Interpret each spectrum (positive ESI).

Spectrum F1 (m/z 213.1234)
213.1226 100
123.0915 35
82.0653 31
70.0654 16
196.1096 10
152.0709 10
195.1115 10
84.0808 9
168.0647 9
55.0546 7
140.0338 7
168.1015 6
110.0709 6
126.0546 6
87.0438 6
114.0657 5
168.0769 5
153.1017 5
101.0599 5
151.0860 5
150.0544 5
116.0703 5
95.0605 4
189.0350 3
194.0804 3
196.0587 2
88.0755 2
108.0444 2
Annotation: Ion formula probably C10H17N2O3+. Retention 20 s.
Peak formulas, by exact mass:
- m/z 55.0546 C4H7+
- m/z 70.0654 C4H8N+
- m/z 82.0653 C5H8N+
- m/z 84.0808 C5H10N+
- m/z 87.0438 C4H7O2+
- m/z 88.0755 C4H10NO+
- m/z 95.0605 C5H7N2+
- m/z 101.0599 C5H9O2+
- m/z 108.0444 C6H6NO+
- m/z 116.0703 C5H10NO2+
- m/z 123.0915 C7H11N2+
- m/z 126.0546 C6H8NO2+
- m/z 140.0338 C6H6NO3+
- m/z 150.0544 C8H8NO2+
- m/z 151.0860 C8H11N2O+
- m/z 152.0709 C8H10NO2+
- m/z 153.1017 C8H13N2O+
- m/z 168.0647 C8H10NO3+
- m/z 168.1015 C9H14NO2+
- m/z 213.1226 C10H17N2O3+ precursor

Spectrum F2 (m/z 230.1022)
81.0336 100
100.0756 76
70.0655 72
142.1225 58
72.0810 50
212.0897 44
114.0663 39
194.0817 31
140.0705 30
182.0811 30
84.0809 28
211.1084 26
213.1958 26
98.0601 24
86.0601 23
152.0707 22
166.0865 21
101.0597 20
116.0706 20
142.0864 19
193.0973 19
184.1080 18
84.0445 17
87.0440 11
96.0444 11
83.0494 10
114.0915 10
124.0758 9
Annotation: The ion is C10H16NO5+. Retention 24 s.
Peak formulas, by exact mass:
- m/z 70.0655 C4H8N+
- m/z 72.0810 C4H10N+
- m/z 81.0336 C5H5O+
- m/z 83.0494 C5H7O+
- m/z 84.0445 C4H6NO+
- m/z 84.0809 C5H10N+
- m/z 86.0601 C4H8NO+
- m/z 87.0440 C4H7O2+
- m/z 96.0444 C5H6NO+
- m/z 98.0601 C5H8NO+
- m/z 100.0756 C5H10NO+
- m/z 101.0597 C5H9O2+
- m/z 114.0915 C6H12NO+
- m/z 116.0706 C5H10NO2+
- m/z 124.0758 C7H10NO+
- m/z 140.0705 C7H10NO2+
- m/z 142.0864 C7H12NO2+
- m/z 142.1225 C8H16NO+
- m/z 152.0707 C8H10NO2+
- m/z 166.0865 C9H12NO2+
- m/z 182.0811 C9H12NO3+
- m/z 194.0817 C10H12NO3+

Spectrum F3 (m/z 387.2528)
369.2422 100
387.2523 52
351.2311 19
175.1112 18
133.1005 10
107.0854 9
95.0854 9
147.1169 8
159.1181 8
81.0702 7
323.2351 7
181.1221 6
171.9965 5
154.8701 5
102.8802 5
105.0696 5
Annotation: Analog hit: 12-Ketolithocholic acid | CC(CCC(=O)O)C1CCC2C3CCC4CC(O)CCC4(C)C3CC(=O)C12C | [M+H-H2O]+ | delta +13.9793 | +O -H2. 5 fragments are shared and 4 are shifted. Ion formula C24H35O4+. Treat the relationship as a lead only. Retention 287 s.
Peak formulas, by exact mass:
- m/z 81.0702 C6H9+
- m/z 95.0854 C7H11+
- m/z 107.0854 C8H11+
- m/z 133.1005 C10H13+
- m/z 147.1169 C11H15+
- m/z 175.1112 C12H15O+
- m/z 351.2311 C24H31O2+
- m/z 369.2422 C24H33O3+
- m/z 387.2523 C24H35O4+ precursor

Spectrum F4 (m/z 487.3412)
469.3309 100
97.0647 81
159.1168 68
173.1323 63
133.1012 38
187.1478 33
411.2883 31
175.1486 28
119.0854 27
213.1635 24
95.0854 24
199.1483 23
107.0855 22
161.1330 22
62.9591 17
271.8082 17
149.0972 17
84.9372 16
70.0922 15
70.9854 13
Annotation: The ion is C30H47O5+. Retention 334 s.
Peak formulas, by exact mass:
- m/z 95.0854 C7H11+
- m/z 97.0647 C6H9O+
- m/z 107.0855 C8H11+
- m/z 119.0854 C9H11+
- m/z 133.1012 C10H13+
- m/z 159.1168 C12H15+
- m/z 161.1330 C12H17+
- m/z 173.1323 C13H17+
- m/z 175.1486 C13H19+
- m/z 187.1478 C14H19+
- m/z 199.1483 C15H19+
- m/z 213.1635 C16H21+
- m/z 411.2883 C27H39O3+
- m/z 469.3309 C30H45O4+

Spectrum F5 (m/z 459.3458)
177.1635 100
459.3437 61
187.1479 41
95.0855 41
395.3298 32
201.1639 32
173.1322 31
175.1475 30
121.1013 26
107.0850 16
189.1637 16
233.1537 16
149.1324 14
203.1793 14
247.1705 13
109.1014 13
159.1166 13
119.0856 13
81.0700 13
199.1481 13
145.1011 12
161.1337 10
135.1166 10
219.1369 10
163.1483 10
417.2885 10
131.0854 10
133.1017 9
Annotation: [M+H]+ of C29H46O4. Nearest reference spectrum Platanic acid, C12CCC3C4C(C(C)=O)CCC4(C(=O)O)CCC3(C)C1(C)CCC1C(C)(C)C(O)CCC12C; the fit is partial, so an isomer is as likely. Class: Steroids and steroid derivatives. Retention 349 s.
Peak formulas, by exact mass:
- m/z 81.0700 C6H9+
- m/z 95.0855 C7H11+
- m/z 107.0850 C8H11+
- m/z 109.1014 C8H13+
- m/z 119.0856 C9H11+
- m/z 121.1013 C9H13+
- m/z 131.0854 C10H11+
- m/z 133.1017 C10H13+
- m/z 135.1166 C10H15+
- m/z 145.1011 C11H13+
- m/z 149.1324 C11H17+
- m/z 159.1166 C12H15+
- m/z 163.1483 C12H19+
- m/z 173.1322 C13H17+
- m/z 175.1475 C13H19+
- m/z 177.1635 C13H21+
- m/z 187.1479 C14H19+
- m/z 189.1637 C14H21+
- m/z 201.1639 C15H21+
- m/z 203.1793 C15H23+
- m/z 219.1369 C14H19O2+
- m/z 233.1537 C15H21O2+
- m/z 395.3298 C28H43O+
- m/z 459.3437 C29H47O4+ precursor

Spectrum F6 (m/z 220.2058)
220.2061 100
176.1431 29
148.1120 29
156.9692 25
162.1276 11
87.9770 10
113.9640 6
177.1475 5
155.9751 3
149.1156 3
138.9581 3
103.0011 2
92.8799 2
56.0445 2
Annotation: The ion is C15H26N+. Retention 705 s.
Peak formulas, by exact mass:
- m/z 148.1120 C10H14N+
- m/z 162.1276 C11H16N+
- m/z 176.1431 C12H18N+
- m/z 220.2061 C15H26N+ precursor

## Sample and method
Sample origin: Rattus
Mass spectrometer: Q Exactive
Preparation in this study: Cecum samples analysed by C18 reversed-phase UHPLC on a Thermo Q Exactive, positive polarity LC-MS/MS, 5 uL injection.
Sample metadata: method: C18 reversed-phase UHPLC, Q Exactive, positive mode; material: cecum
Dataset: SEED - Rat Cecum
